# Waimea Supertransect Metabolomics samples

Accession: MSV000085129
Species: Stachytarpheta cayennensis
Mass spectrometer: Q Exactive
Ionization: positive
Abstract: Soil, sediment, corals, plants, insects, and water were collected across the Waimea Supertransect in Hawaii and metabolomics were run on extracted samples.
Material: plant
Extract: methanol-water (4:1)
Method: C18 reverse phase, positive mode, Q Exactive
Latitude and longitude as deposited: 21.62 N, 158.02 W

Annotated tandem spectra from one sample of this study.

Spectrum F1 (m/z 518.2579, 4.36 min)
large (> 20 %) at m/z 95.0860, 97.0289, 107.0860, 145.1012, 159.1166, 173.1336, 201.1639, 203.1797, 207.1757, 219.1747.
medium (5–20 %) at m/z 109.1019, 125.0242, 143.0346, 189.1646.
Ion C24H40NO11+, likely [M+NH4]+ of C24H36O11; structure open.
Annotated peaks: 219.1747: C15H23O+ | 207.1757: C14H23O+ | 203.1797: C15H23+ | 201.1639: C15H21+ | 189.1646: C14H21+ | 173.1336: C13H17+ | 159.1166: C12H15+ | 145.1012: C11H13+ | 143.0346: C6H7O4+ | 125.0242: C6H5O3+ | 109.1019: C8H13+ | 107.0860: C8H11+ | 97.0289: C5H5O2+ | 95.0860: C7H11+

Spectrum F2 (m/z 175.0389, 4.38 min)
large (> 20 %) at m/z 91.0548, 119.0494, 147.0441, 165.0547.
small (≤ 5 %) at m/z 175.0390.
Ion formula C10H7O3+; adduct and structure open.
Annotated peaks: 175.0390: precursor | 147.0441: C9H7O2+ (loss of CO) | 119.0494: C8H7O+ (loss of C2O2) | 91.0548: C7H7+ (loss of C3O3)

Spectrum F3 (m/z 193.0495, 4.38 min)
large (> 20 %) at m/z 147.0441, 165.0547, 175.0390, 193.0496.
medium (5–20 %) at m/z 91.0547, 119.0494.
Ion formula C10H9O4+; adduct and structure open.
Annotated peaks: 193.0496: precursor | 175.0390: C10H7O3+ (loss of H2O) | 165.0547: C9H9O3+ (loss of CO) | 147.0441: C9H7O2+ (loss of CH2O2) | 119.0494: C8H7O+ (loss of C2H2O3) | 91.0547: C7H7+ (loss of C3H2O4)

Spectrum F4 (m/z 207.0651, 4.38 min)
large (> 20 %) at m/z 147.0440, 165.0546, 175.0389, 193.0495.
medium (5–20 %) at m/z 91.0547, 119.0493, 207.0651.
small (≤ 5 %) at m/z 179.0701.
Ion formula C11H11O4+; adduct and structure open.
Annotated peaks: 207.0651: precursor | 193.0495: C10H9O4+ (loss of CH2) | 175.0389: C10H7O3+ (loss of CH4O) | 165.0546: C9H9O3+ (loss of C2H2O) | 147.0440: C9H7O2+ (loss of C2H4O2) | 119.0493: C8H7O+ (loss of C3H4O3) | 91.0547: C7H7+ (loss of C4H4O4)

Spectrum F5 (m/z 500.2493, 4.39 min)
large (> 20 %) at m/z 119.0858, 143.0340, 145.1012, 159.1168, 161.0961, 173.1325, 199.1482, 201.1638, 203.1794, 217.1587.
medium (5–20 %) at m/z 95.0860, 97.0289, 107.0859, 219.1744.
Ion C24H38NO10+, likely [M+NH4]+ of C24H34O10; structure open. Class: Prenol lipids.
Annotated peaks: 219.1744: C15H23O+ | 217.1587: C15H21O+ | 203.1794: C15H23+ | 201.1638: C15H21+ | 199.1482: C15H19+ | 173.1325: C13H17+ | 161.0961: C11H13O+ | 159.1168: C12H15+ | 145.1012: C11H13+ | 143.0340: C6H7O4+ | 119.0858: C9H11+ | 107.0859: C8H11+ | 97.0289: C5H5O2+ | 95.0860: C7H11+

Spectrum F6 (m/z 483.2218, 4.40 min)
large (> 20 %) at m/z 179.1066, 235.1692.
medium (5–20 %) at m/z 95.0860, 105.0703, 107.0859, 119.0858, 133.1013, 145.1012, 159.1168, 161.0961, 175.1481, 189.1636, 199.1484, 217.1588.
Ion formula C24H35O10+; adduct and structure open. Class: Prenol lipids.
Annotated peaks: 235.1692: C15H23O2+ | 217.1588: C15H21O+ | 199.1484: C15H19+ | 189.1636: C14H21+ | 179.1066: C11H15O2+ | 175.1481: C13H19+ | 161.0961: C11H13O+ | 159.1168: C12H15+ | 145.1012: C11H13+ | 133.1013: C10H13+ | 119.0858: C9H11+ | 107.0859: C8H11+ | 105.0703: C8H9+ | 95.0860: C7H11+

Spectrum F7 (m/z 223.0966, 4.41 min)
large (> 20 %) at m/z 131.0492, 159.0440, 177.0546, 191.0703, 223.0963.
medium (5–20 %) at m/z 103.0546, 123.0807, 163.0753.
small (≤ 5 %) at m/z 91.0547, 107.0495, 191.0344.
Ion C12H15O4+, likely [M+H]+ of C12H14O4; structure open.
Candidates for C12H14O4 [M+H]+, with the chance of each: dimethyl 2-benzylpropanedioate, COC(=O)C(Cc1ccccc1)C(=O)OC 0.06 | dimethyl 3,3a,6,6a-tetrahydropentalene-1,4-dicarboxylate, COC(=O)C1=CCC2C(C(=O)OC)=CCC12 0.04 | other 0.90
Annotated peaks: 223.0963: precursor | 191.0703: C11H11O3+ (loss of CH4O) | 177.0546: C10H9O3+ (loss of C2H6O) | 163.0753: C10H11O2+ (loss of C2H4O2) | 159.0440: C10H7O2+ (loss of C2H8O2) | 131.0492: C9H7O+ (loss of C3H8O3) | 123.0807: C8H11O+ (loss of C4H4O3) | 103.0546: C8H7+ (loss of C4H8O4) | 91.0547: C7H7+ (loss of C5H8O4)

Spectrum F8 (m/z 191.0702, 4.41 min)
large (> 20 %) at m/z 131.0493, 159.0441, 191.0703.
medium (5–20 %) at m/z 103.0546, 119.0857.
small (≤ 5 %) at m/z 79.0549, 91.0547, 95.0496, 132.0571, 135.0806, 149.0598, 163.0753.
Ion formula C11H11O3+; adduct and structure open.
Annotated peaks: 191.0703: precursor | 159.0441: C10H7O2+ (loss of CH4O) | 131.0493: C9H7O+ (loss of C2H4O2) | 119.0857: C9H11+ (loss of C2O3) | 103.0546: C8H7+ (loss of C3H4O3) | 95.0496: C6H7O+ (loss of C5H4O2)
